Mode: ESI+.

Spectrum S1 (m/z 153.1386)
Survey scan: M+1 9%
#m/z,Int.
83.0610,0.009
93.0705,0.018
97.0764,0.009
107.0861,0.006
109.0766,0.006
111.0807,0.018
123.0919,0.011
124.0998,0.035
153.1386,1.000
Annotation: The ion is C9H17N2+. Confidence 0.97. Elutes at 3.9 min. Collision energy 30.
Peaks: m/z 153.1386 precursor | m/z 123.0919 C7H11N2+ loss of C2H6 | m/z 109.0766 C6H9N2+ loss of C3H8 | m/z 107.0861 C8H11+ loss of CH6N2 | m/z 97.0764 C5H9N2+ loss of C4H8 | m/z 93.0705 C7H9+ loss of C2H8N2 | m/z 83.0610 C4H7N2+ loss of C5H10

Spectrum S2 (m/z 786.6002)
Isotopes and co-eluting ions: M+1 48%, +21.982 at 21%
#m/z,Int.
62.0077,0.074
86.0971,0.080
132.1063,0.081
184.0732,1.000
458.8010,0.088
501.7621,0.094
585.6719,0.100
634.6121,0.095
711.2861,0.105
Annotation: Level 3: PC 36:2 | C44H84NO8P | [M+H]+. Only the total of carbons and double bonds is known. Elutes at 3.9 min. Collision energy 30.
Peaks: m/z 184.0732 C5H15NO4P+ | m/z 86.0971 C5H12N+

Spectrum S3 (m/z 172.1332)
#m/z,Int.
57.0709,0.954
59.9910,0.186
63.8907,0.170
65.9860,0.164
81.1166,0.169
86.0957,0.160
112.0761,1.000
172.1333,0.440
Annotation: The ion is C9H18NO2+. Confidence 0.98. Elutes at 3.9 min. Collision energy 30.
Peaks: m/z 172.1333 precursor | m/z 112.0761 C6H10NO+ loss of C3H8O | m/z 57.0709 C4H9+

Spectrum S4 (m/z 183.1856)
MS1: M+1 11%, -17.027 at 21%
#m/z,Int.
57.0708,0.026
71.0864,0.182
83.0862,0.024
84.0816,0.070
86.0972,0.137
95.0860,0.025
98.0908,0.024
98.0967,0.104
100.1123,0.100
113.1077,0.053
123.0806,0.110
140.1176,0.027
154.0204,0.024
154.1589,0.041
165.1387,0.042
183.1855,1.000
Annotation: The ion is C11H23N2+. Confidence 0.95. Elutes at 3.9 min. Collision energy 30.
Peaks: m/z 183.1855 precursor | m/z 154.1589 C10H20N+ loss of CH3N | m/z 113.1077 C6H13N2+ loss of C5H10 | m/z 100.1123 C6H14N+ loss of C5H9N | m/z 98.0967 C6H12N+ loss of C5H11N | m/z 95.0860 C7H11+ loss of C4H12N2 | m/z 86.0972 C5H12N+ loss of C6H11N | m/z 84.0816 C5H10N+ loss of C6H13N | m/z 83.0862 C6H11+ | m/z 71.0864 C5H11+ | m/z 57.0708 C4H9+
Ranked candidates for C11H22N2 [M+H]+: N,N'-dipentylmethanediimine, CCCCCN=C=NCCCCC 0.10 | none of these 0.90

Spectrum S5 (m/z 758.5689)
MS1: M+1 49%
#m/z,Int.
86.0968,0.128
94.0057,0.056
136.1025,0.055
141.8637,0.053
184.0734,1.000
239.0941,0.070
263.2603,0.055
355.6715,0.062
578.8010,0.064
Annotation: [M+H]+ of PC 34:2, C42H80NO8P (rule-based lipid annotation). Sum composition; the individual chains are not resolved. Elutes at 3.9 min. Collision energy 30.
Peaks: m/z 184.0734 C5H15NO4P+ | m/z 86.0968 C5H12N+

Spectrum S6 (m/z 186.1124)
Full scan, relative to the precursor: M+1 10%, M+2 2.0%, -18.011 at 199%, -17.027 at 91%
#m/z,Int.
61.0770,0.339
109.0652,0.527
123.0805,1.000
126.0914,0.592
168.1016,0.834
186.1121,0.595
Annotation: The ion is C9H16NO3+. Confidence 0.98. Elutes at 4.0 min. Collision energy 30.
Peaks: m/z 186.1121 precursor | m/z 126.0914 C7H12NO+ loss of C2H4O2 | m/z 123.0805 C8H11O+ loss of CH5NO2 | m/z 109.0652 C7H9O+ loss of C2H7NO2
Ranked candidates for C9H15NO3 [M+H]+: CC(=O)NC1C(C)OC=CC1(C)O 0.27 | none of these 0.73

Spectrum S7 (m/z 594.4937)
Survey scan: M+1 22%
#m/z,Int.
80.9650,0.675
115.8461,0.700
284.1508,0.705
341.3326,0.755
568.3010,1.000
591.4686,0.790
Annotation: Unassigned. Elutes at 4.0 min. Collision energy 30.

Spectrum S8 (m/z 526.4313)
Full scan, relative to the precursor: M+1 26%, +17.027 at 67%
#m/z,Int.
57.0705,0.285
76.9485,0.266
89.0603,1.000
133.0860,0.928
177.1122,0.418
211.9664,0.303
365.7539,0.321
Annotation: Ion C27H60NO8+, likely [M+NH4]+ of C27H56O8; structure open. Likely class: Organooxygen compounds. Confidence 0.92. Elutes at 4.0 min. Collision energy 30.
Peaks: m/z 57.0705 C4H9+
Ranked candidates for C27H56O8 [M+NH4]+: CCCCCCCCCCCCCOCCOCCOCCOCCOCCOCCOCCO 0.60 | CC(C)CCCCCCCCCCOCCOCCOCCOCCOCCOCCOCCO 0.04 | none of these 0.36

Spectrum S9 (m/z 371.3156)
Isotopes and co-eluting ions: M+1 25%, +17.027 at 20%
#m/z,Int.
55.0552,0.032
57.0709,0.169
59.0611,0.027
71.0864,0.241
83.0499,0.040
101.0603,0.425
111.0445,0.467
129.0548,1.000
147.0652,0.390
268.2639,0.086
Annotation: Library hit: Di(2-ethylhexyl) adipate; C22H42O4; [M+H]+; CCCCC(CC)COC(=O)CCCCC(=O)OCC(CC)CCCC. Regioisomers cannot be ruled out by MS2. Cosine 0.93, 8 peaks. Elutes at 4.0 min. Collision energy 30.
Peaks: m/z 147.0652 C6H11O4+ | m/z 129.0548 C6H9O3+ | m/z 111.0445 C6H7O2+ | m/z 101.0603 C5H9O2+ | m/z 83.0499 C5H7O+ | m/z 71.0864 C5H11+ | m/z 57.0709 C4H9+ | m/z 55.0552 C4H7+

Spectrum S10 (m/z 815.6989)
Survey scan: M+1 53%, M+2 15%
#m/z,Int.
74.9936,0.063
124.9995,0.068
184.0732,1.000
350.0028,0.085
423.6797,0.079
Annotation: Level 3: SM 42:1;O2 | C47H95N2O6P | [M+H]+. Elutes at 4.0 min. Collision energy 30.

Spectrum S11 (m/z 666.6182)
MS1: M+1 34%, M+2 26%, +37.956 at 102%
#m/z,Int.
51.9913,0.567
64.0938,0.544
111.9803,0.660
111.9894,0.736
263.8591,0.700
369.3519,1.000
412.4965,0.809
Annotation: cholesteryl ester; CE 18:2; C45H76O2; [M+NH4]+. The chain is known only by its carbons and double bonds. Elutes at 4.0 min. Collision energy 30.
Peaks: m/z 369.3519 C27H45+

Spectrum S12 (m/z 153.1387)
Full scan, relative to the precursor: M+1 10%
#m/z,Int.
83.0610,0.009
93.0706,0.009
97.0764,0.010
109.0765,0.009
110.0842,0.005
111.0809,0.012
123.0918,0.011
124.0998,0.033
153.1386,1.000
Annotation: The ion is C9H17N2+. Confidence 0.97. Elutes at 4.1 min. Collision energy 30.
Peaks: m/z 153.1386 precursor | m/z 123.0918 C7H11N2+ loss of C2H6 | m/z 109.0765 C6H9N2+ loss of C3H8 | m/z 97.0764 C5H9N2+ loss of C4H8 | m/z 93.0706 C7H9+ loss of C2H8N2 | m/z 83.0610 C4H7N2+ loss of C5H10

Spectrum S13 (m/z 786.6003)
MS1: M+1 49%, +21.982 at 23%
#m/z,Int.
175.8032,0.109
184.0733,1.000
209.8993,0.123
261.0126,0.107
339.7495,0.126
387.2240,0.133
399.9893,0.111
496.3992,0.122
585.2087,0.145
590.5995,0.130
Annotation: Lipid: PC 36:2 (C44H84NO8P, [M+H]+). Sum composition; the individual chains are not resolved. Elutes at 4.1 min. Collision energy 30.
Peaks: m/z 184.0733 C5H15NO4P+

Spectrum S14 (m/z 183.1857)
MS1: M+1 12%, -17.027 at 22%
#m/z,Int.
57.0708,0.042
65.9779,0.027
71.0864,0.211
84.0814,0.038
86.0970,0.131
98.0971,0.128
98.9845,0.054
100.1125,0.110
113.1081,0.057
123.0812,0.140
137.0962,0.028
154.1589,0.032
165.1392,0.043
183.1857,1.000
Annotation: The ion is C11H23N2+. Confidence 0.95. Elutes at 4.1 min. Collision energy 30.
Peaks: m/z 183.1857 precursor | m/z 154.1589 C10H20N+ loss of CH3N | m/z 113.1081 C6H13N2+ loss of C5H10 | m/z 100.1125 C6H14N+ loss of C5H9N | m/z 98.0971 C6H12N+ loss of C5H11N | m/z 86.0970 C5H12N+ loss of C6H11N | m/z 84.0814 C5H10N+ loss of C6H13N | m/z 71.0864 C5H11+ | m/z 57.0708 C4H9+
Ranked candidates for C11H22N2 [M+H]+: N,N'-dipentylmethanediimine, CCCCCN=C=NCCCCC 0.10 | none of these 0.90

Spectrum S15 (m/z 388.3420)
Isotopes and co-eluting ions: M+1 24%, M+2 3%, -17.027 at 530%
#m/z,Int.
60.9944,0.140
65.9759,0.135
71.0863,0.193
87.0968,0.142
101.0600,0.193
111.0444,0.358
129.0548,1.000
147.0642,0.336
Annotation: Best structure, with high confidence: Di(2-ethylhexyl) adipate, CCCCC(CC)COC(=O)CCCCC(=O)OCC(CC)CCCC (C22H42O4, [M+NH4]+). Confidence 0.90. Elutes at 4.1 min. Collision energy 30.
Peaks: m/z 129.0548 C6H9O3+ | m/z 111.0444 C6H7O2+ | m/z 101.0600 C5H9O2+ | m/z 71.0863 C5H11+
Ranked candidates for C22H42O4 [M+NH4]+: Di(2-ethylhexyl) adipate, CCCCC(CC)COC(=O)CCCCC(=O)OCC(CC)CCCC 0.90 | none of these 0.10

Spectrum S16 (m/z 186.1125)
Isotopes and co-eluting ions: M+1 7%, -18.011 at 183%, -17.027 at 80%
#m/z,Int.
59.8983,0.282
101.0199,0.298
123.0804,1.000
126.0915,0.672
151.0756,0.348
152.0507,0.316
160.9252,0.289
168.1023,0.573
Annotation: The ion is C9H16NO3+. Confidence 0.91. Elutes at 4.1 min. Collision energy 30.
Peaks: m/z 168.1023 C9H14NO2+ loss of H2O | m/z 151.0756 C9H11O2+ loss of H2O + NH3 | m/z 126.0915 C7H12NO+ loss of C2H4O2 | m/z 123.0804 C8H11O+ loss of CH5NO2

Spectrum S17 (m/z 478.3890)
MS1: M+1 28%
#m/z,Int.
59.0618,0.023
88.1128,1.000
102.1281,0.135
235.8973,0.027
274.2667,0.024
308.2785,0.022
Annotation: The ion is C29H52NO4+. Confidence 0.97. Elutes at 4.1 min. Collision energy 30.
Peaks: m/z 102.1281 C6H16N+ | m/z 88.1128 C5H14N+

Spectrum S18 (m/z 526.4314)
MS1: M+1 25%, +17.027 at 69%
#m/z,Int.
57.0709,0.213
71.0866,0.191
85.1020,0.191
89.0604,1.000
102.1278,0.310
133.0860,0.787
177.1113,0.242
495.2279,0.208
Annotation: The ion is C27H60NO8+. Confidence 0.99. Elutes at 4.2 min. Collision energy 30.
Peaks: m/z 85.1020 C6H13+ | m/z 71.0866 C5H11+ | m/z 57.0709 C4H9+

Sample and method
Species: Homo sapiens
Acquired on: Thermo Q Exactive Orbitrap
This injection: extract: methanol; clinical group: maple syrup urine disease; method: reversed-phase C18, positive mode; material: whole blood; sample source: Whole blood; disease state: MSUD
Title: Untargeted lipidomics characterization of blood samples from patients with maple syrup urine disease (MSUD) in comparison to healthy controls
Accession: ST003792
